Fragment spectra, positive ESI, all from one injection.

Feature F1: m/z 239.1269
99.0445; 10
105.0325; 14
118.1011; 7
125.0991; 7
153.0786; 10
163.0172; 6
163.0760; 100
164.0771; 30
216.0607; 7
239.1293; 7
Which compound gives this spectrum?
C13H19O4+; most likely C13H18O4 as [M+H]+. No structure assigned. Class: Benzene and substituted derivatives. Eluted at 0.8 min.
Chance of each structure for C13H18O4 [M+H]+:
- 1-(2-hydroxypropoxy)propan-2-yl benzoate, CC(O)COCC(C)OC(=O)c1ccccc1, p=0.30
- 3-(3-hydroxypropoxy)propyl benzoate, O=C(OCCCOCCCO)c1ccccc1, p=0.12
- 2-(2-hydroxypropoxy)propyl benzoate, CC(O)COC(C)COC(=O)c1ccccc1, p=0.06
- 1-(1-hydroxypropan-2-yloxy)propan-2-yl benzoate, CC(CO)OCC(C)OC(=O)c1ccccc1, p=0.06
- 2-(1-hydroxypropan-2-yloxy)propyl benzoate, CC(CO)OC(C)COC(=O)c1ccccc1, p=0.03
- something else, p=0.43
Assigned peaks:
- 239.1293 precursor
- 163.0760 C10H11O2+
- 105.0325 C7H5O+
- 99.0445 C5H7O2+

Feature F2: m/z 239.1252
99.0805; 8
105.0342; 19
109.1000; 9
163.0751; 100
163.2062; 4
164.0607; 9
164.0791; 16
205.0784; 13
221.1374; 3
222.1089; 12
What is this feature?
C13H19O4+; most likely C13H18O4 as [M+H]+. No structure assigned. Class: Benzene and substituted derivatives. Eluted at 2.0 min.
Chance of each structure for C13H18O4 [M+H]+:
- 1-(2-hydroxypropoxy)propan-2-yl benzoate, CC(O)COCC(C)OC(=O)c1ccccc1, p=0.30
- 3-(3-hydroxypropoxy)propyl benzoate, O=C(OCCCOCCCO)c1ccccc1, p=0.12
- 2-(2-hydroxypropoxy)propyl benzoate, CC(O)COC(C)COC(=O)c1ccccc1, p=0.06
- 1-(1-hydroxypropan-2-yloxy)propan-2-yl benzoate, CC(CO)OCC(C)OC(=O)c1ccccc1, p=0.06
- 2-(1-hydroxypropan-2-yloxy)propyl benzoate, CC(CO)OC(C)COC(=O)c1ccccc1, p=0.03
- something else, p=0.43
Assigned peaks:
- 163.0751 C10H11O2+
- 109.1000 C8H13+
- 105.0342 C7H5O+
- 99.0805 C6H11O+

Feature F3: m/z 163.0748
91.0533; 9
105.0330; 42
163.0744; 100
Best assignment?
Composition C10H11O2+; not identified further. May be an in-source fragment. Eluted at 2.0 min.
Assigned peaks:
- 163.0744 precursor
- 105.0330 C7H5O+
- 91.0533 C7H7+

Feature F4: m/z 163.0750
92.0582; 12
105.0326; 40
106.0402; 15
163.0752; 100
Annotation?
Composition C10H11O2+; not identified further. May be an in-source fragment. Eluted at 2.1 min.
Assigned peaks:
- 163.0752 precursor
- 105.0326 C7H5O+

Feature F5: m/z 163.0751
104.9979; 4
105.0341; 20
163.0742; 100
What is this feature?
Composition C10H11O2+; not identified further. Eluted at 3.2 min.
Chance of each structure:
- Benzoylacetone, CC(=O)CC(=O)c1ccccc1 as [M+H]+, p=0.16
- Allyl benzoate, C=CCOC(=O)c1ccccc1 as [M+H]+, p=0.16
- 3-hydroxypropyl benzoate, O=C(OCCCO)c1ccccc1 as [M+H-H2O]+, p=0.05
- something else, p=0.63
Assigned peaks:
- 163.0742 precursor
- 105.0341 C7H5O+

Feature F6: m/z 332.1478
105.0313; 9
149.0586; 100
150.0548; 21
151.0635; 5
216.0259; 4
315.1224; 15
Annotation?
Composition C18H22NO5+; not identified further. Class: Benzene and substituted derivatives. Eluted at 4.3 min.
Assigned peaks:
- 315.1224 C18H19O5+
- 150.0548 C8H8NO2+
- 149.0586 C9H9O2+

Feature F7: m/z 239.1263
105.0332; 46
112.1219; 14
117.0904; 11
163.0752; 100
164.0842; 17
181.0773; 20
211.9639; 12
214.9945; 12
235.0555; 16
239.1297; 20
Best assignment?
C13H19O4+; most likely C13H18O4 as [M+H]+. No structure assigned. Class: Benzene and substituted derivatives. Eluted at 5.0 min.
Chance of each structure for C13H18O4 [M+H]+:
- 1-(2-hydroxypropoxy)propan-2-yl benzoate, CC(O)COCC(C)OC(=O)c1ccccc1, p=0.30
- 3-(3-hydroxypropoxy)propyl benzoate, O=C(OCCCOCCCO)c1ccccc1, p=0.12
- 2-(2-hydroxypropoxy)propyl benzoate, CC(O)COC(C)COC(=O)c1ccccc1, p=0.06
- 1-(1-hydroxypropan-2-yloxy)propan-2-yl benzoate, CC(CO)OCC(C)OC(=O)c1ccccc1, p=0.06
- 2-(1-hydroxypropan-2-yloxy)propyl benzoate, CC(CO)OC(C)COC(=O)c1ccccc1, p=0.03
- something else, p=0.43
Assigned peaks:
- 239.1297 precursor
- 163.0752 C10H11O2+
- 117.0904 C6H13O2+
- 105.0332 C7H5O+

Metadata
Instrument: maXis
Study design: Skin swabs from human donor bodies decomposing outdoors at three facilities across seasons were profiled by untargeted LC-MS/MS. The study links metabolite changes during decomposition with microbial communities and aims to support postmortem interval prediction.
Run type: blank
Method: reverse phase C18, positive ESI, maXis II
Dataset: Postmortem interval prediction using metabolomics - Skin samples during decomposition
